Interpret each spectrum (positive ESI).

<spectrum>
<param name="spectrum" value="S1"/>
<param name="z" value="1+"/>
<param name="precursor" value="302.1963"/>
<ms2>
  <peak mz="158.1178" intensity="100" ion="C8H16NO2+"/>
  <peak mz="124.1124" intensity="80" ion="C8H14N+"/>
  <peak mz="302.1971" intensity="60" ion="C15H28NO5+ precursor"/>
  <peak mz="83.0738" intensity="29"/>
  <peak mz="140.1072" intensity="27" ion="C8H14NO+"/>
  <peak mz="122.0972" intensity="21" ion="C8H12N+"/>
  <peak mz="84.0811" intensity="16" ion="C5H10N+"/>
  <peak mz="216.1237" intensity="14"/>
  <peak mz="110.0967" intensity="12" ion="C7H12N+"/>
  <peak mz="55.0548" intensity="11" ion="C4H7+"/>
  <peak mz="100.0764" intensity="11"/>
  <peak mz="141.1151" intensity="7"/>
  <peak mz="96.0811" intensity="7" ion="C6H10N+"/>
  <peak mz="82.0654" intensity="7" ion="C5H8N+"/>
  <peak mz="70.0655" intensity="6" ion="C4H8N+ pyrrolinium (proline/pyrrolidine immonium)"/>
  <peak mz="284.1862" intensity="5"/>
  <peak mz="86.0603" intensity="4"/>
  <peak mz="67.0547" intensity="4"/>
  <peak mz="159.1211" intensity="4"/>
  <peak mz="80.0498" intensity="4"/>
  <peak mz="81.0701" intensity="4"/>
  <peak mz="130.0652" intensity="4"/>
</ms2>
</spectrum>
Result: Level 2: Trachelanthine | C15H27NO5 | [M+H]+ | CC(C)C(O)(C(=O)OCC1CC[N+]2([O-])CCCC12)C(C)O. It comes off at 7.9 min.

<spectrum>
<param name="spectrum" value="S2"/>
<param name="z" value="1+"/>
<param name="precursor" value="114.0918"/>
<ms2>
  <peak mz="114.0918" intensity="100" ion="C6H12NO+ precursor"/>
  <peak mz="55.0551" intensity="59" ion="C4H7+"/>
  <peak mz="71.0299" intensity="52"/>
  <peak mz="69.0706" intensity="49" ion="C5H9+"/>
  <peak mz="91.0580" intensity="41"/>
  <peak mz="80.0351" intensity="35"/>
  <peak mz="73.0655" intensity="23" ion="C4H9O+"/>
  <peak mz="79.0550" intensity="16" ion="C6H7+"/>
  <peak mz="96.0810" intensity="12" ion="C6H10N+"/>
  <peak mz="67.0546" intensity="10" ion="C5H7+"/>
  <peak mz="72.0812" intensity="9" ion="C4H10N+"/>
  <peak mz="73.0471" intensity="8"/>
  <peak mz="53.0028" intensity="4" ion="C3HO+"/>
  <peak mz="97.0652" intensity="3" ion="C6H9O+"/>
  <peak mz="60.0451" intensity="3" ion="C2H6NO+"/>
  <peak mz="55.0184" intensity="3" ion="C3H3O+"/>
  <peak mz="100.0250" intensity="3"/>
  <peak mz="79.0215" intensity="3"/>
  <peak mz="70.0656" intensity="2"/>
  <peak mz="61.0109" intensity="2"/>
  <peak mz="107.8926" intensity="2"/>
  <peak mz="69.0342" intensity="2"/>
</ms2>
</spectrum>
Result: Ion formula C6H12NO+; adduct and structure open. It comes off at 7.9 min.

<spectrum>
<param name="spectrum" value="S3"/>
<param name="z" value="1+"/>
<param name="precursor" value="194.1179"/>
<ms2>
  <peak mz="107.0498" intensity="100" ion="C7H7O+"/>
  <peak mz="135.0443" intensity="99" ion="C8H7O2+"/>
  <peak mz="109.9592" intensity="77"/>
  <peak mz="79.0545" intensity="30" ion="C6H7+"/>
  <peak mz="163.0396" intensity="25"/>
  <peak mz="95.0493" intensity="22" ion="C6H7O+"/>
  <peak mz="58.0656" intensity="21"/>
  <peak mz="91.0545" intensity="21" ion="C7H7+"/>
  <peak mz="53.0391" intensity="21" ion="C4H5+"/>
  <peak mz="194.1181" intensity="20" ion="C11H16NO2+ precursor"/>
  <peak mz="108.9616" intensity="18"/>
  <peak mz="81.0705" intensity="9" ion="C6H9+"/>
  <peak mz="93.0704" intensity="9" ion="C7H9+"/>
  <peak mz="67.0547" intensity="9" ion="C5H7+"/>
  <peak mz="82.9338" intensity="8"/>
  <peak mz="70.9424" intensity="8"/>
  <peak mz="105.0335" intensity="7" ion="C7H5O+"/>
  <peak mz="149.0608" intensity="7" ion="C9H9O2+"/>
  <peak mz="95.0859" intensity="6" ion="C7H11+"/>
  <peak mz="107.0010" intensity="6"/>
  <peak mz="171.9597" intensity="6"/>
  <peak mz="102.9378" intensity="6"/>
</ms2>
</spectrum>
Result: Ion formula C11H16NO2+; adduct and structure open. It comes off at 7.9 min.

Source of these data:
MS platform: Thermo-Fisher Q-Orbitrap MS/MS
Preparation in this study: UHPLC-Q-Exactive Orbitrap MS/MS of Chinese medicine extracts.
Dataset: B metadata-massive datasets upload-2021-11-1
